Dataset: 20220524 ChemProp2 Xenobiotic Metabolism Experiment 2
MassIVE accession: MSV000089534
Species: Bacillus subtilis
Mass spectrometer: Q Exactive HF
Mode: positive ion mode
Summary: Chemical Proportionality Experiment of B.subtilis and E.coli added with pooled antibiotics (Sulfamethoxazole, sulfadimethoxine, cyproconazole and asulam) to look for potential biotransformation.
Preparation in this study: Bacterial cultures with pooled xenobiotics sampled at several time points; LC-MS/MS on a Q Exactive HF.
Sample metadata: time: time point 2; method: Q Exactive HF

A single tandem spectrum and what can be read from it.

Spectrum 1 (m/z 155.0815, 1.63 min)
strong (>30%): 113.071 [C5H9N2O+ (loss of C2H2O)] 155.081 [C7H11N2O2+ precursor]
medium (5-30%): 72.938 82.066 [C5H8N+ (loss of C2H3NO2)] 113.964 114.055 [C5H8NO2+ (loss of C2H3N)] 127.087 [C6H11N2O+ (loss of CO)] 131.974
weak (<5%): 51.941 70.066 [C4H8N+ (loss of C3H3NO2)] 86.097 127.123

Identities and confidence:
1 (155.0815): The ion is C7H11N2O2+. Confidence 0.96.
